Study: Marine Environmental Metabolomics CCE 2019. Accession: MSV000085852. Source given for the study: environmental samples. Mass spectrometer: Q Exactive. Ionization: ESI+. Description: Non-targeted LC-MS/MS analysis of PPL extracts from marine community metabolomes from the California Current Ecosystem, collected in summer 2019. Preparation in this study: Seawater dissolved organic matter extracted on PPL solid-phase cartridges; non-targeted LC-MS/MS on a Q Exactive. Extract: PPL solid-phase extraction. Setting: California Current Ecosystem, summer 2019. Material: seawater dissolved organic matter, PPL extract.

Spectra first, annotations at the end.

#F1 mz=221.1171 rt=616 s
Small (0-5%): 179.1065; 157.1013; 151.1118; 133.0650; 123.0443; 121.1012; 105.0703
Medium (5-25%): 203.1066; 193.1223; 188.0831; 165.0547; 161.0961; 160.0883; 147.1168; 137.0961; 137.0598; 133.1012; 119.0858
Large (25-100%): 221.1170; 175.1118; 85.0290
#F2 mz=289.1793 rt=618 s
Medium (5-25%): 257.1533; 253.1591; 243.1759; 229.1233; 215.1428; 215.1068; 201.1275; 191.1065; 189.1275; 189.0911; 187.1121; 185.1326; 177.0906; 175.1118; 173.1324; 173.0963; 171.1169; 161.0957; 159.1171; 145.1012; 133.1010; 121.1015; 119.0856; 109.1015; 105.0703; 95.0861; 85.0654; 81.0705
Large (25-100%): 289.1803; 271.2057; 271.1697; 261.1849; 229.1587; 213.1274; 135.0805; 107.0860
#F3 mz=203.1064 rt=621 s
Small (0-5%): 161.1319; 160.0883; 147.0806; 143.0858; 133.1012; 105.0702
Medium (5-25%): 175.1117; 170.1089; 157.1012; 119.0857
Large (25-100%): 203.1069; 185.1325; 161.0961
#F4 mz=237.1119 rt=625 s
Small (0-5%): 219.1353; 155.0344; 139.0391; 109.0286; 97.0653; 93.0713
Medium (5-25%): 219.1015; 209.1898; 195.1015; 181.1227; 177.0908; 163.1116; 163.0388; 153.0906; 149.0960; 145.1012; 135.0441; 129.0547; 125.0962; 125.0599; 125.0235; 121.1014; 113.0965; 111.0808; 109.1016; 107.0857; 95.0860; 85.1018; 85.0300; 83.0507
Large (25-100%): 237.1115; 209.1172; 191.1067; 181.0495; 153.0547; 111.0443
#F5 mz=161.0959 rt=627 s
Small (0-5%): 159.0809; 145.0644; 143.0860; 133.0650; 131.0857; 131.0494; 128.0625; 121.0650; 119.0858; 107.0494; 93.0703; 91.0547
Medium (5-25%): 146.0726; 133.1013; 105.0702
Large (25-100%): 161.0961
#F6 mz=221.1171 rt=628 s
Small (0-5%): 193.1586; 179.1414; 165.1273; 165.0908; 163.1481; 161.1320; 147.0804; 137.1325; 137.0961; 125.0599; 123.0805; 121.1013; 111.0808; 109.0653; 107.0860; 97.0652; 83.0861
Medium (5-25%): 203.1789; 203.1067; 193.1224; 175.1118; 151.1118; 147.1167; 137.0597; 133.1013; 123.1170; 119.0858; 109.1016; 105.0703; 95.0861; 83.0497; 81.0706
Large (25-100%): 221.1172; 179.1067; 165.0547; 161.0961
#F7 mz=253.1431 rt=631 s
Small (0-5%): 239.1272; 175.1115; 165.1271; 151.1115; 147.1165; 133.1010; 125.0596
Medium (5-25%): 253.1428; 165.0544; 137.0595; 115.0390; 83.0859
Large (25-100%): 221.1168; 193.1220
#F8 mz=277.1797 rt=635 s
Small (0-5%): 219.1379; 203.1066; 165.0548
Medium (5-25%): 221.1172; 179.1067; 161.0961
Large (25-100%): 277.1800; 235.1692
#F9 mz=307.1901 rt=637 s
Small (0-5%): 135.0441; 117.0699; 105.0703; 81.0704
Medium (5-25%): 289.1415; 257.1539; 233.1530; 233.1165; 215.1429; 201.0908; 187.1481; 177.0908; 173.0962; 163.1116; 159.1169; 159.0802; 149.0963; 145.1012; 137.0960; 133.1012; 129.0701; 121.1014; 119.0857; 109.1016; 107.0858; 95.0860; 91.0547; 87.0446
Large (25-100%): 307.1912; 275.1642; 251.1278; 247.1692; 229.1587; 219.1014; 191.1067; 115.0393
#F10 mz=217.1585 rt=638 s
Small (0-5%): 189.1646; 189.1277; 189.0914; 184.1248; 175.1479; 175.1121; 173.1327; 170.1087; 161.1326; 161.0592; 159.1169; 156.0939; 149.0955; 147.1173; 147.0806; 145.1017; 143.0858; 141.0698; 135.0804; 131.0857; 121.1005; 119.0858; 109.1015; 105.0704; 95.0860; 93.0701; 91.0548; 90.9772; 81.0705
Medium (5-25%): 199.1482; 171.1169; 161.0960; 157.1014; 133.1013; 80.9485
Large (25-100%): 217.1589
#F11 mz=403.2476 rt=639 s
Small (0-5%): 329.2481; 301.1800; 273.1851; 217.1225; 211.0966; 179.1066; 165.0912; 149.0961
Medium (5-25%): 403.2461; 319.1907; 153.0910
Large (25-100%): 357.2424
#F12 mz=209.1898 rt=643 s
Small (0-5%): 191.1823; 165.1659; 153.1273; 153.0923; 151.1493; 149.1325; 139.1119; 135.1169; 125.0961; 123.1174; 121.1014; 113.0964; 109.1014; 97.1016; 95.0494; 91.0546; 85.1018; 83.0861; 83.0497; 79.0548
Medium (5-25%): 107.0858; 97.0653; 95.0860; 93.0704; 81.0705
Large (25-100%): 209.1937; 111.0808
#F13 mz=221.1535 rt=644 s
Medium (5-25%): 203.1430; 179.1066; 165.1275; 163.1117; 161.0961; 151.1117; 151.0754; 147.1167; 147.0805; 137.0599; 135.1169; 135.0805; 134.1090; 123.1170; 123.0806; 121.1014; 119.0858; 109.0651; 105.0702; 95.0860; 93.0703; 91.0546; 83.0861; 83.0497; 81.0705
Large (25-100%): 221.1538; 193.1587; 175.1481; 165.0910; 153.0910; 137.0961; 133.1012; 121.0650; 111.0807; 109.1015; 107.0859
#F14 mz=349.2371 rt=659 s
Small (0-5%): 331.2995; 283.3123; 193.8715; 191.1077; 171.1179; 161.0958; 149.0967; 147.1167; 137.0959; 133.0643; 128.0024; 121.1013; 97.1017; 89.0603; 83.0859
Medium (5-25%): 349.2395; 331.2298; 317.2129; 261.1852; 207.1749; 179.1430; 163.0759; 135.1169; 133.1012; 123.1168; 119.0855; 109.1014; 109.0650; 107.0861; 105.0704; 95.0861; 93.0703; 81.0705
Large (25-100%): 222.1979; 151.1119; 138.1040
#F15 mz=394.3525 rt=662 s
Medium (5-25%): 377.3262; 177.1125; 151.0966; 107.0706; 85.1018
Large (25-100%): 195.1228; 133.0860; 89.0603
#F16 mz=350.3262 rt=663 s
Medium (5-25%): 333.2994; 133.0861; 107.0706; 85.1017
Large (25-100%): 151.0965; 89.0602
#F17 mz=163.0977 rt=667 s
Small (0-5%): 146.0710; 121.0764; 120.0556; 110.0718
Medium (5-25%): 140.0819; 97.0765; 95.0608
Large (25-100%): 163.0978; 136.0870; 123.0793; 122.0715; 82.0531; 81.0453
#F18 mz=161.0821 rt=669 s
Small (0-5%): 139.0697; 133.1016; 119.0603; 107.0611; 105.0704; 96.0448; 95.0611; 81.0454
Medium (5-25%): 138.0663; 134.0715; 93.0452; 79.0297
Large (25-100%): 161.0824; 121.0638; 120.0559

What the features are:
F1 (221.1171): Composition C13H17O3+; not identified further. Confidence 1.00.
Fragment ions: 221.1170: precursor; 203.1066: C13H15O2+; 193.1223: C12H17O2+; 175.1118: C12H15O+; 165.0547: C9H9O3+; 161.0961: C11H13O+; 160.0883: C11H12O+•; 157.1013: C12H13+; 147.1168: C11H15+; 137.0961: C9H13O+; 137.0598: C8H9O2+; 133.1012: C10H13+; 119.0858: C9H11+; 85.0290: C4H5O2+
F2 (289.1793): Composition C18H25O3+; not identified further. Confidence 0.98.
Fragment ions: 289.1803: precursor; 271.1697: C18H23O2+; 261.1849: C17H25O2+; 253.1591: C18H21O+; 243.1759: C17H23O+; 229.1587: C16H21O+; 229.1233: C15H17O2+; 215.1428: C15H19O+; 215.1068: C14H15O2+; 213.1274: C15H17O+; 201.1275: C14H17O+; 191.1065: C12H15O2+; 189.1275: C13H17O+; 189.0911: C12H13O2+; 187.1121: C13H15O+; 185.1326: C14H17+; 177.0906: C11H13O2+; 175.1118: C12H15O+; 173.1324: C13H17+; 171.1169: C13H15+; 161.0957: C11H13O+; 159.1171: C12H15+; 135.0805: C9H11O+; 133.1010: C10H13+; 121.1015: C9H13+; 119.0856: C9H11+; 109.1015: C8H13+; 107.0860: C8H11+; 105.0703: C8H9+; 95.0861: C7H11+; 85.0654: C5H9O+; 81.0705: C6H9+
F3 (203.1064): Composition C13H15O2+; not identified further. Confidence 1.00.
Fragment ions: 203.1069: precursor; 175.1117: C12H15O+; 161.0961: C11H13O+; 157.1012: C12H13+; 133.1012: C10H13+; 119.0857: C9H11+
F4 (237.1119): Composition C13H17O4+; not identified further. Confidence 0.99.
Fragment ions: 237.1115: precursor; 219.1015: C13H15O3+; 209.1172: C12H17O3+; 195.1015: C11H15O3+; 191.1067: C12H15O2+; 181.1227: C11H17O2+; 181.0495: C9H9O4+; 177.0908: C11H13O2+; 163.1116: C11H15O+; 163.0388: C9H7O3+; 153.0906: C9H13O2+; 153.0547: C8H9O3+; 149.0960: C10H13O+; 139.0391: C7H7O3+; 135.0441: C8H7O2+; 129.0547: C6H9O3+; 125.0962: C8H13O+; 125.0599: C7H9O2+; 125.0235: C6H5O3+; 121.1014: C9H13+; 113.0965: C7H13O+; 111.0808: C7H11O+; 111.0443: C6H7O2+; 109.1016: C8H13+; 109.0286: C6H5O2+; 107.0857: C8H11+; 97.0653: C6H9O+; 95.0860: C7H11+; 85.1018: C6H13+
F5 (161.0959): Composition C11H13O+; not identified further. Confidence 1.00.
Fragment ions: 161.0961: precursor; 146.0726: C10H10O+•; 145.0644: C10H9O+; 143.0860: C11H11+; 133.1013: C10H13+; 133.0650: C9H9O+; 131.0857: C10H11+; 131.0494: C9H7O+; 121.0650: C8H9O+; 119.0858: C9H11+; 107.0494: C7H7O+; 105.0702: C8H9+; 93.0703: C7H9+; 91.0547: C7H7+
F6 (221.1171): Composition C13H17O3+; not identified further.
Fragment ions: 221.1172: precursor; 203.1067: C13H15O2+; 193.1224: C12H17O2+; 179.1067: C11H15O2+; 175.1118: C12H15O+; 165.1273: C11H17O+; 165.0547: C9H9O3+; 161.0961: C11H13O+; 151.1118: C10H15O+; 147.1167: C11H15+; 137.1325: C10H17+; 137.0597: C8H9O2+; 133.1013: C10H13+; 123.1170: C9H15+; 123.0805: C8H11O+; 119.0858: C9H11+; 109.1016: C8H13+; 107.0860: C8H11+; 105.0703: C8H9+; 95.0861: C7H11+; 83.0861: C6H11+; 83.0497: C5H7O+; 81.0706: C6H9+
F7 (253.1431): Ion C14H21O4+, likely [M+H]+ of C14H20O4; structure open. Confidence 0.98.
Possible structures for C14H20O4 [M+H]+ (probability): COC(=O)CCC(=O)C1=C(C)C(=O)CCC1(C)C (in silico): 9%; COC(=O)C1(C)CC2C(=O)CC1(C)C(=O)C2(C)C: 7%; not listed: 84%
Fragment ions: 253.1428: precursor; 193.1220: C12H17O2+; 165.0544: C9H9O3+; 137.0595: C8H9O2+; 115.0390: C5H7O3+; 83.0859: C6H11+
F8 (277.1797): Composition C17H25O3+; not identified further.
Possible structures for C17H24O3 [M+H]+ (probability): CC(=O)OC=C1C=C(C(C)(C)C)C(=O)C(C(C)(C)C)=C1: 24%; (3,6-ditert-butyl-2-formylphenyl) acetate, CC(=O)Oc1c(C(C)(C)C)ccc(C(C)(C)C)c1C=O: 3%; not listed: 73%
Fragment ions: 277.1800: precursor; 235.1692: C15H23O2+; 221.1172: C13H17O3+; 179.1067: C11H15O2+; 161.0961: C11H13O+
F9 (307.1901): Composition C18H27O4+; not identified further.
Fragment ions: 307.1912: precursor; 275.1642: C17H23O3+; 257.1539: C17H21O2+; 251.1278: C14H19O4+; 247.1692: C16H23O2+; 229.1587: C16H21O+; 219.1014: C13H15O3+; 215.1429: C15H19O+; 191.1067: C12H15O2+; 187.1481: C14H19+; 177.0908: C11H13O2+; 163.1116: C11H15O+; 159.1169: C12H15+; 159.0802: C11H11O+; 149.0963: C10H13O+; 137.0960: C9H13O+; 135.0441: C8H7O2+; 133.1012: C10H13+; 129.0701: C10H9+; 121.1014: C9H13+; 119.0857: C9H11+; 117.0699: C9H9+; 115.0393: C5H7O3+; 109.1016: C8H13+; 107.0858: C8H11+; 105.0703: C8H9+; 95.0860: C7H11+; 91.0547: C7H7+; 87.0446: C4H7O2+; 81.0704: C6H9+
F10 (217.1585): Composition C15H21O+; not identified further.
Fragment ions: 217.1589: precursor; 199.1482: C15H19+; 189.1646: C14H21+; 189.1277: C13H17O+; 184.1248: C14H16+•; 175.1479: C13H19+; 175.1121: C12H15O+; 173.1327: C13H17+; 171.1169: C13H15+; 170.1087: C13H14+•; 161.1326: C12H17+; 161.0960: C11H13O+; 159.1169: C12H15+; 157.1014: C12H13+; 147.1173: C11H15+; 147.0806: C10H11O+; 143.0858: C11H11+; 135.0804: C9H11O+; 133.1013: C10H13+; 131.0857: C10H11+; 121.1005: C9H13+; 119.0858: C9H11+; 105.0704: C8H9+; 95.0860: C7H11+; 93.0701: C7H9+; 91.0548: C7H7+; 81.0705: C6H9+
F11 (403.2476): Ion C24H35O5+, likely [M+H]+ of C24H34O5; structure open. Confidence 0.71.
Possible structures for C24H34O5 [M+H]+ (probability): CC(C)C1C2=C(OC3C1C(=O)C(C)(C)C(=O)C3(C)C)C(C)(C)C(=O)C(C)(C)C2=O (in silico): 8%; CC(C)C1CC2(CCC3CC2C3(C)C(=O)O)OC2=C1C(=O)C(C)(C)C(=O)C2(C)C (in silico): 3%; not listed: 89%
Fragment ions: 403.2461: precursor; 357.2424: C23H33O3+; 319.1907: C19H27O4+; 153.0910: C9H13O2+; 149.0961: C10H13O+
F12 (209.1898): No annotation.
F13 (221.1535): Composition C14H21O2+; not identified further. Confidence 1.00.
Fragment ions: 221.1538: precursor; 203.1430: C14H19O+; 193.1587: C13H21O+; 179.1066: C11H15O2+; 175.1481: C13H19+; 165.1275: C11H17O+; 165.0910: C10H13O2+; 163.1117: C11H15O+; 161.0961: C11H13O+; 153.0910: C9H13O2+; 151.1117: C10H15O+; 151.0754: C9H11O2+; 147.1167: C11H15+; 147.0805: C10H11O+; 137.0961: C9H13O+; 137.0599: C8H9O2+; 135.1169: C10H15+; 135.0805: C9H11O+; 134.1090: C10H14+•; 133.1012: C10H13+; 123.1170: C9H15+; 123.0806: C8H11O+; 121.1014: C9H13+; 121.0650: C8H9O+; 119.0858: C9H11+; 111.0807: C7H11O+; 109.1015: C8H13+; 109.0651: C7H9O+; 107.0859: C8H11+; 105.0702: C8H9+; 95.0860: C7H11+; 93.0703: C7H9+; 91.0546: C7H7+; 83.0861: C6H11+; 83.0497: C5H7O+; 81.0705: C6H9+
F14 (349.2371): Composition C21H33O4+; not identified further.
Fragment ions: 349.2395: precursor; 317.2129: C20H29O3+; 261.1852: C17H25O2+; 207.1749: C14H23O+; 179.1430: C12H19O+; 163.0759: C10H11O2+; 161.0958: C11H13O+; 151.1119: C10H15O+; 147.1167: C11H15+; 135.1169: C10H15+; 133.1012: C10H13+; 133.0643: C9H9O+; 123.1168: C9H15+; 121.1013: C9H13+; 119.0855: C9H11+; 109.1014: C8H13+; 109.0650: C7H9O+; 107.0861: C8H11+; 105.0704: C8H9+; 95.0861: C7H11+; 93.0703: C7H9+; 83.0859: C6H11+; 81.0705: C6H9+
F15 (394.3525): Ion C21H48NO5+, likely [M+NH4]+ of C21H44O5; structure open. Likely class: Organooxygen compounds.
Possible structures for C21H44O5 [M+NH4]+ (probability): 2-[2-[2-(2-tridecoxyethoxy)ethoxy]ethoxy]ethanol, CCCCCCCCCCCCCOCCOCCOCCOCCO: 13%; 2-[2-[2-(2-tridecan-7-yloxyethoxy)ethoxy]ethoxy]ethanol, CCCCCCC(CCCCCC)OCCOCCOCCOCCO: 6%; CCCCCCCCCCCC(C)OCCOCCOCCOCCO (in silico): 4%; not listed: 77%
Fragment ions: 377.3262: C21H45O5+; 195.1228: C8H19O5+; 151.0966: C6H15O4+; 107.0706: C4H11O3+; 85.1018: C6H13+
F16 (350.3262): Ion C19H44NO4+, likely [M+NH4]+ of C19H40O4; structure open. Likely class: Organooxygen compounds. Confidence 0.94.
Possible structures for C19H40O4 [M+NH4]+ (probability): 2-[2-(2-tridecoxyethoxy)ethoxy]ethanol, CCCCCCCCCCCCCOCCOCCOCCO: 50%; 2-[2-(2-tridecan-2-yloxyethoxy)ethoxy]ethanol, CCCCCCCCCCCC(C)OCCOCCOCCO: 9%; not listed: 41%
Fragment ions: 151.0965: C6H15O4+; 107.0706: C4H11O3+; 85.1017: C6H13+
F17 (163.0977): Composition C8H11N4+; not identified further.
Fragment ions: 163.0978: precursor; 136.0870: C7H10N3+; 123.0793: C6H9N3+•; 122.0715: C6H8N3+; 121.0764: C7H9N2+; 97.0765: C5H9N2+; 95.0608: C5H7N2+; 81.0453: C4H5N2+
F18 (161.0821): Composition C8H9N4+; not identified further.
Fragment ions: 161.0824: precursor; 134.0715: C7H8N3+; 121.0638: C6H7N3+•; 120.0559: C6H6N3+; 119.0603: C7H7N2+; 107.0611: C6H7N2+; 93.0452: C5H5N2+; 79.0297: C4H3N2+
